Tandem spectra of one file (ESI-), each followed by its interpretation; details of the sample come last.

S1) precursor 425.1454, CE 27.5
93.0346 , 61.1 (C6H5O-); 137.0244 , 100.0 (C7H5O3-); 138.0277 , 4.4
ID: Likely formula C20H26O10 ([M-H]-, ion C20H25O10-).

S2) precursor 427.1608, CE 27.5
59.0138 , 100.0 (C2H3O2-); 121.0296 , 41.3 (C7H5O2-); 125.0242 , 4.2 (C6H5O3-)
ID: Ion formula C20H27O10-; adduct and structure open.

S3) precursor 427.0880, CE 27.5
57.0345 , 5.8 (C3H5O-); 59.0138 , 7.1 (C2H3O2-); 61.9883 , 2.7; 71.0138 , 7.2 (C3H3O2-); 73.0295 , 2.9 (C3H5O2-); 85.0295 , 3.6 (C4H5O2-); 96.9602 , 5.5; 101.0245 , 4.8 (C4H5O3-); 107.0139 , 10.1; 111.0089 , 2.9 (C5H3O3-); 113.0245 , 10.2 (C5H5O3-); 123.0088 , 10.3; 125.0245 , 51.2 (C6H5O3-); 139.0038 , 4.7; 140.0118 , 2.9; 151.0036 , 8.7; 168.0063 , 4.0; 169.0142 , 64.1 (C7H5O5-); 170.0177 , 2.9; 205.1236 , 3.1; 313.0564 , 18.4 (C13H13O9-); 427.0875 , 100.0 (C18H19O12- (precursor))
ID: Likely formula C18H20O12 ([M-H]-, ion C18H19O12-).
Candidates for C18H20O12 [M-H]-, with the chance of each: O=C1C=C(COC2OC(COC(=O)c3cc(O)c(O)c(O)c3)C(O)C(O)C2O)CO1 (in silico) (0.12); other (0.88)

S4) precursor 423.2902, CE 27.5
78.9591 , 0.7; 108.0217 , 12.8 (C6H4O2-•); 119.0502 , 1.1 (C8H7O-); 121.0292 , 0.9 (C7H5O2-); 122.0374 , 11.1 (C7H6O2-•); 135.0454 , 5.3 (C8H7O2-); 136.0166 , 1.6 (C7H4O3-•); 149.0607 , 1.6 (C9H9O2-); 177.0922 , 0.9 (C11H13O2-); 205.1235 , 1.9 (C13H17O2-); 219.1384 , 0.8; 247.1707 , 0.8 (C16H23O2-); 255.2321 , 4.8; 261.1824 , 0.6; 303.2328 , 0.7 (C20H31O2-); 395.2922 , 1.1; 405.2841 , 0.7; 423.2904 , 100.0 (C28H39O3- (precursor))
ID: Likely formula C28H40O3 ([M-H]-, ion C28H39O3-). Class: Phenols.
Candidates for C28H40O3 [M-H]-, with the chance of each: Oc1cccc(CCCCCCCC=CCCCCCCCc2cccc(O)c2O)c1 (in silico) (0.11); Oc1ccccc1CCCCCCCC=CCCCCCCCc1cccc(O)c1O (in silico) (0.08); other (0.81)

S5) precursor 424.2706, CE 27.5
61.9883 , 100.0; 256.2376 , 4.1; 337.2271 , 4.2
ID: Ion formula C23H38NO6-; adduct and structure open.

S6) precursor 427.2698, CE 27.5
59.0138 , 100.0 (C2H3O2-); 293.2115 , 4.5
ID: Ion formula C23H39O7-; adduct and structure open.

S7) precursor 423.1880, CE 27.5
59.0138 , 20.5 (C2H3O2-); 71.0138 , 11.8 (C3H3O2-); 73.0295 , 77.9 (C3H5O2-); 89.0245 , 10.6 (C3H5O3-); 101.0244 , 4.1 (C4H5O3-); 113.0245 , 4.2 (C5H5O3-); 125.0973 , 13.9 (C8H13O-); 169.0870 , 6.7 (C9H13O3-); 181.1234 , 4.9 (C11H17O2-); 199.1339 , 16.0 (C11H19O3-); 243.1237 , 100.0 (C12H19O5-); 244.1270 , 6.9; 423.1871 , 25.7 (C18H31O11- (precursor))
ID: The ion is best explained as C18H31O11-.

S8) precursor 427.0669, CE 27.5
59.0137 , 1.7 (C2H3O2-); 61.9882 , 2.7; 147.0087 , 2.1; 161.9954 , 1.8; 165.9899 , 1.5; 202.9981 , 4.4; 211.0395 , 1.4 (C13H7O3-); 217.9858 , 6.8; 239.0715 , 3.5 (C15H11O3-); 245.9801 , 8.9; 246.9889 , 2.3; 259.9968 , 2.0; 266.0200 , 1.5; 267.0301 , 3.3; 270.9881 , 2.1; 273.9761 , 6.0; 281.0098 , 2.0; 281.0444 , 2.0; 282.0164 , 2.0; 295.0248 , 8.8; 295.0595 , 2.0; 296.0673 , 1.8; 297.0036 , 11.8; 298.0118 , 2.3; 309.0034 , 2.8; 309.2060 , 1.6; 311.0194 , 4.1; 323.0555 , 2.4; 339.0148 , 1.6; 339.0507 , 7.1 (C18H11O7- (loss of C3H4O3)); 342.0010 , 2.3; 355.0844 , 1.6; 367.0430 , 1.8; 383.0780 , 1.9 (C20H15O8- (loss of CO2)); 399.0737 , 3.7 (C20H15O9- (loss of CO)); 427.0668 , 100.0 (C21H15O10- (precursor))
ID: Ion formula C21H15O10-; adduct and structure open.

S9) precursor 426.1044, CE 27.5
59.0138 , 12.6 (C2H3O2-); 61.9883 , 14.5; 71.0138 , 5.7 (C3H3O2-); 82.0298 , 3.2 (C4H4NO-); 85.0294 , 4.7 (C4H5O2-); 101.0244 , 6.6 (C4H5O3-); 108.0218 , 53.8 (C6H4O2-•); 109.0297 , 33.8 (C6H5O2-); 113.0245 , 3.5 (C5H5O3-); 125.0244 , 6.9 (C6H5O3-); 128.0354 , 78.3 (C5H6NO3-); 131.0349 , 6.5 (C5H7O4-); 152.0115 , 70.8 (C7H4O4-•); 153.0194 , 38.5 (C7H5O4-); 163.0399 , 3.2 (C9H7O3-); 169.0139 , 7.1 (C7H5O5-); 235.1186 , 13.2; 297.0612 , 11.2 (C13H13O8-); 367.1588 , 6.0; 426.1044 , 100.0 (C18H20NO11- (precursor))
ID: Tentative composition C18H20NO11-.

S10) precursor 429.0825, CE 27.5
59.0138 , 18.5 (C2H3O2-); 71.0138 , 3.9 (C3H3O2-); 89.0244 , 2.7 (C3H5O3-); 101.0245 , 2.4 (C4H5O3-); 119.0351 , 1.7 (C4H7O4-); 227.0357 , 3.2 (C13H7O4-); 232.0008 , 2.0; 253.0513 , 1.7 (C15H9O4-); 255.0294 , 2.8; 269.0092 , 3.9; 270.9876 , 1.6; 283.0235 , 1.6; 283.0621 , 1.8 (C16H11O5-); 295.0253 , 1.8; 297.0039 , 3.6; 297.0406 , 3.5 (C16H9O6-); 298.0123 , 4.8; 309.0414 , 1.6 (C17H9O6-); 311.0202 , 6.7; 312.0268 , 2.4; 323.9917 , 5.9; 324.9982 , 3.1; 325.0354 , 14.1 (C17H9O7-); 326.0399 , 2.4; 327.0140 , 3.4; 353.0299 , 19.7; 354.0341 , 2.0; 369.0623 , 3.3 (C19H13O8- (loss of C2H4O2)); 397.0562 , 37.6 (C20H13O9- (loss of CH4O)); 398.0602 , 5.0; 429.0825 , 100.0 (C21H17O10- (precursor))
ID: Likely formula C21H18O10 ([M-H]-, ion C21H17O10-).

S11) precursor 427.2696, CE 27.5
59.0138 , 100.0 (C2H3O2-); 293.2125 , 12.2 (C18H29O3-)
ID: Ion formula C23H39O7-; adduct and structure open.

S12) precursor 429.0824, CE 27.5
59.0138 , 14.4 (C2H3O2-); 61.9883 , 2.6; 71.0138 , 3.9 (C3H3O2-); 73.0295 , 1.7 (C3H5O2-); 85.0296 , 1.4 (C4H5O2-); 101.0245 , 1.5 (C4H5O3-); 113.0245 , 1.6 (C5H5O3-); 121.0297 , 1.4 (C7H5O2-); 125.0244 , 2.2 (C6H5O3-); 183.0298 , 4.5 (C8H7O5-); 217.0141 , 1.4; 227.0348 , 1.9 (C13H7O4-); 229.0139 , 1.4; 232.0013 , 1.5; 241.0505 , 2.2 (C14H9O4-); 255.0298 , 2.9; 255.0665 , 1.4 (C15H11O4-); 269.0097 , 3.5; 269.0439 , 3.0; 284.0326 , 1.6 (C15H8O6-•); 285.0045 , 1.5; 285.0404 , 8.5 (C15H9O6-); 297.0037 , 1.8; 297.0770 , 1.5 (C17H13O5-); 298.0114 , 2.9; 303.0133 , 2.3; 311.0188 , 2.3; 313.0352 , 5.0 (C16H9O7-); 325.0342 , 1.5; 325.0721 , 1.7 (C18H13O6-); 345.0610 , 3.0 (C17H13O8- (loss of C4H4O2)); 353.0674 , 2.6 (C19H13O7- (loss of C2H4O3)); 369.0608 , 3.9; 397.0565 , 9.0 (C20H13O9- (loss of CH4O)); 411.1659 , 1.8; 429.0825 , 100.0 (C21H17O10- (precursor))
ID: Ion formula C21H17O10-; adduct and structure open.

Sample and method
Organism listed for the study: Toxicodendron succedaneum
Instrument: Q Exactive
Dataset: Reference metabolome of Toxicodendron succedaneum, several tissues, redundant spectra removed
